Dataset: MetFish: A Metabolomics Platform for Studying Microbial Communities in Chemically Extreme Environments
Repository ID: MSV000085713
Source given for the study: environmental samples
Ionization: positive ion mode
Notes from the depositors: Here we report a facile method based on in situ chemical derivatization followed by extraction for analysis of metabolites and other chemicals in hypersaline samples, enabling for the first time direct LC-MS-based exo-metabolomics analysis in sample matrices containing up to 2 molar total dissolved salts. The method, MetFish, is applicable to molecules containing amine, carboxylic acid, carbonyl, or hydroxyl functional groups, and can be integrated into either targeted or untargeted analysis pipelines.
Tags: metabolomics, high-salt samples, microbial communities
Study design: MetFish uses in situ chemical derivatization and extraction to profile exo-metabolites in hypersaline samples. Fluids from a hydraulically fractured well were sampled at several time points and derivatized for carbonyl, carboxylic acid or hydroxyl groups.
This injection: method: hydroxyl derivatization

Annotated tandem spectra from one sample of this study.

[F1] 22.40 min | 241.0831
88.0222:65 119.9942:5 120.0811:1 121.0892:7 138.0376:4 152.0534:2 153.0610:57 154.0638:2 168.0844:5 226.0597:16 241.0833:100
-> Likely formula C11H16N2S2 ([M+H]+, ion C11H17N2S2+). Class: Organonitrogen compounds.
Chance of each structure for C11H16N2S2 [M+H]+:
- CN(C)C(=S)Sc1ccc(N(C)C)cc1 (in silico) (0.21)
- not listed (0.79)
Annotated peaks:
- 88.0222 C3H6NS+
- 119.9942 C3H6NS2+
- 121.0892 C8H11N+•
- 138.0376 C7H8NS+
- 153.0610 C8H11NS+•
- 168.0844 C9H14NS+ loss of C2H3NS
- 226.0597 C10H14N2S2+•
- 241.0833 C11H17N2S2+ precursor

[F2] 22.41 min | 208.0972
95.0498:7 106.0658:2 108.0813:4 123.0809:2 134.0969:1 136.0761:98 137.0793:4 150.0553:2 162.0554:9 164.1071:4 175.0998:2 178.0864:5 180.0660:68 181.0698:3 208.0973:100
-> Likely formula C11H13NO3 ([M+H]+, ion C11H14NO3+).
Chance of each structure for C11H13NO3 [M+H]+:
- ethyl 4-[formyl(methyl)amino]benzoate, CCOC(=O)c1ccc(N(C)C=O)cc1 (0.14)
- ethyl N-(4-formylphenyl)-N-methylcarbamate, CCOC(=O)N(C)c1ccc(C=O)cc1 (0.04)
- not listed (0.82)
Annotated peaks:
- 95.0498 C6H7O+
- 108.0813 C7H10N+
- 136.0761 C8H10NO+ loss of C3H4O2
- 162.0554 C9H8NO2+ loss of C2H6O
- 178.0864 C10H12NO2+ loss of CH2O
- 180.0660 C9H10NO3+ loss of C2H4
- 208.0973 C11H14NO3+ precursor

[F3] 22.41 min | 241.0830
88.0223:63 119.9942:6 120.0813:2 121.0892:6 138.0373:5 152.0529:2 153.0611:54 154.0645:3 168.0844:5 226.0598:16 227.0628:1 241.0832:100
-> Likely formula C11H16N2S2 ([M+H]+, ion C11H17N2S2+). Class: Organonitrogen compounds.
Chance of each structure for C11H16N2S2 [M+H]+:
- CN(C)C(=S)Sc1ccc(N(C)C)cc1 (in silico) (0.21)
- not listed (0.79)
Annotated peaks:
- 88.0223 C3H6NS+
- 119.9942 C3H6NS2+
- 121.0892 C8H11N+•
- 138.0373 C7H8NS+
- 153.0611 C8H11NS+•
- 168.0844 C9H14NS+ loss of C2H3NS
- 226.0598 C10H14N2S2+•
- 241.0832 C11H17N2S2+ precursor

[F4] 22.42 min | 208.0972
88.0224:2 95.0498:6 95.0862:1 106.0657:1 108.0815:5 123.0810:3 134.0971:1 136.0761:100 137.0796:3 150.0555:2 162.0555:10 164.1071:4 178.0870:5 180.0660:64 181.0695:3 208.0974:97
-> Likely formula C11H13NO3 ([M+H]+, ion C11H14NO3+).
Chance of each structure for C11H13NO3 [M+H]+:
- ethyl 4-[formyl(methyl)amino]benzoate, CCOC(=O)c1ccc(N(C)C=O)cc1 (0.14)
- ethyl N-(4-formylphenyl)-N-methylcarbamate, CCOC(=O)N(C)c1ccc(C=O)cc1 (0.04)
- not listed (0.82)
Annotated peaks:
- 95.0498 C6H7O+
- 108.0815 C7H10N+
- 136.0761 C8H10NO+ loss of C3H4O2
- 162.0555 C9H8NO2+ loss of C2H6O
- 178.0870 C10H12NO2+ loss of CH2O
- 180.0660 C9H10NO3+ loss of C2H4
- 208.0974 C11H14NO3+ precursor

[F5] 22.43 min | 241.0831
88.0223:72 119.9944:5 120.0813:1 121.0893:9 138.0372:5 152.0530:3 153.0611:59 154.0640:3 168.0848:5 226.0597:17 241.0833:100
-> Likely formula C11H16N2S2 ([M+H]+, ion C11H17N2S2+). Class: Organonitrogen compounds.
Chance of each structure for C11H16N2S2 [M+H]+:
- CN(C)C(=S)Sc1ccc(N(C)C)cc1 (in silico) (0.21)
- not listed (0.79)
Annotated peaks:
- 88.0223 C3H6NS+
- 119.9944 C3H6NS2+
- 121.0893 C8H11N+•
- 138.0372 C7H8NS+
- 153.0611 C8H11NS+•
- 168.0848 C9H14NS+ loss of C2H3NS
- 226.0597 C10H14N2S2+•
- 241.0833 C11H17N2S2+ precursor

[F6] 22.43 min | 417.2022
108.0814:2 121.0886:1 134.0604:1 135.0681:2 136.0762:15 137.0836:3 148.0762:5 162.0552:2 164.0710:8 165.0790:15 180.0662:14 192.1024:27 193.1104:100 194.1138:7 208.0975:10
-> Level 4: C22H28N2O6 | [M+H]+.
Annotated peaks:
- 136.0762 C8H10NO+
- 148.0762 C9H10NO+
- 164.0710 C9H10NO2+
- 165.0790 C9H11NO2+•
- 180.0662 C9H10NO3+
- 192.1024 C11H14NO2+
- 193.1104 C11H15NO2+•
- 208.0975 C11H14NO3+

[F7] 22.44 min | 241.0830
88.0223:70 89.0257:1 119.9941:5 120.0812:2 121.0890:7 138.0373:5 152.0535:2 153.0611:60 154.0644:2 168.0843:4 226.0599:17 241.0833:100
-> Likely formula C11H16N2S2 ([M+H]+, ion C11H17N2S2+). Class: Organonitrogen compounds.
Chance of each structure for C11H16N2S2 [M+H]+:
- CN(C)C(=S)Sc1ccc(N(C)C)cc1 (in silico) (0.21)
- not listed (0.79)
Annotated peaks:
- 88.0223 C3H6NS+
- 119.9941 C3H6NS2+
- 121.0890 C8H11N+•
- 138.0373 C7H8NS+
- 153.0611 C8H11NS+•
- 168.0843 C9H14NS+ loss of C2H3NS
- 226.0599 C10H14N2S2+•
- 241.0833 C11H17N2S2+ precursor

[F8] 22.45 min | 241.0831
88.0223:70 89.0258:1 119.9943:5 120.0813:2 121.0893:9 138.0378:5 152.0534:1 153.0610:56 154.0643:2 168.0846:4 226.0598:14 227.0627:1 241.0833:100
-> Likely formula C11H16N2S2 ([M+H]+, ion C11H17N2S2+). Class: Organonitrogen compounds.
Chance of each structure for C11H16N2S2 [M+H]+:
- CN(C)C(=S)Sc1ccc(N(C)C)cc1 (in silico) (0.21)
- not listed (0.79)
Annotated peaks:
- 88.0223 C3H6NS+
- 119.9943 C3H6NS2+
- 121.0893 C8H11N+•
- 138.0378 C7H8NS+
- 153.0610 C8H11NS+•
- 168.0846 C9H14NS+ loss of C2H3NS
- 226.0598 C10H14N2S2+•
- 241.0833 C11H17N2S2+ precursor

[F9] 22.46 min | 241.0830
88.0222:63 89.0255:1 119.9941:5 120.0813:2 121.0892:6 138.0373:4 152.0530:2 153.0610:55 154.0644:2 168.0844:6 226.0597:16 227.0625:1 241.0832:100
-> Likely formula C11H16N2S2 ([M+H]+, ion C11H17N2S2+). Class: Organonitrogen compounds.
Chance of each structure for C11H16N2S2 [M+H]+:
- CN(C)C(=S)Sc1ccc(N(C)C)cc1 (in silico) (0.21)
- not listed (0.79)
Annotated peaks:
- 88.0222 C3H6NS+
- 119.9941 C3H6NS2+
- 138.0373 C7H8NS+
- 153.0610 C8H11NS+•
- 168.0844 C9H14NS+ loss of C2H3NS
- 226.0597 C10H14N2S2+•
- 241.0832 C11H17N2S2+ precursor

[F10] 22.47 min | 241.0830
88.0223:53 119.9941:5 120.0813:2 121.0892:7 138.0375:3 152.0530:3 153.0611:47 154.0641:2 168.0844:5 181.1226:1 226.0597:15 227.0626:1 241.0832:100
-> Likely formula C11H16N2S2 ([M+H]+, ion C11H17N2S2+). Class: Organonitrogen compounds.
Chance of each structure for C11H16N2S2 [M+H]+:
- CN(C)C(=S)Sc1ccc(N(C)C)cc1 (in silico) (0.21)
- not listed (0.79)
Annotated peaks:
- 88.0223 C3H6NS+
- 119.9941 C3H6NS2+
- 121.0892 C8H11N+•
- 138.0375 C7H8NS+
- 152.0530 C8H10NS+ loss of C3H7NS
- 153.0611 C8H11NS+•
- 168.0844 C9H14NS+ loss of C2H3NS
- 226.0597 C10H14N2S2+•
- 241.0832 C11H17N2S2+ precursor

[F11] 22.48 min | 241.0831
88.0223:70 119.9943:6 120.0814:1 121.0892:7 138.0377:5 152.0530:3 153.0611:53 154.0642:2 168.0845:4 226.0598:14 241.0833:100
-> Likely formula C11H16N2S2 ([M+H]+, ion C11H17N2S2+). Class: Organonitrogen compounds.
Chance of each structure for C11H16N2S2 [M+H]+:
- CN(C)C(=S)Sc1ccc(N(C)C)cc1 (in silico) (0.21)
- not listed (0.79)
Annotated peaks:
- 88.0223 C3H6NS+
- 119.9943 C3H6NS2+
- 138.0377 C7H8NS+
- 152.0530 C8H10NS+ loss of C3H7NS
- 153.0611 C8H11NS+•
- 168.0845 C9H14NS+ loss of C2H3NS
- 226.0598 C10H14N2S2+•
- 241.0833 C11H17N2S2+ precursor

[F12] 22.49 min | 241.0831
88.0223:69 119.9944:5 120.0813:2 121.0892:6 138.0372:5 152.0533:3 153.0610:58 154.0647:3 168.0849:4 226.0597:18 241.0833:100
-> Likely formula C11H16N2S2 ([M+H]+, ion C11H17N2S2+). Class: Organonitrogen compounds.
Chance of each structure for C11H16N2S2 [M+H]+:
- CN(C)C(=S)Sc1ccc(N(C)C)cc1 (in silico) (0.21)
- not listed (0.79)
Annotated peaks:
- 88.0223 C3H6NS+
- 119.9944 C3H6NS2+
- 138.0372 C7H8NS+
- 153.0610 C8H11NS+•
- 168.0849 C9H14NS+ loss of C2H3NS
- 226.0597 C10H14N2S2+•
- 241.0833 C11H17N2S2+ precursor
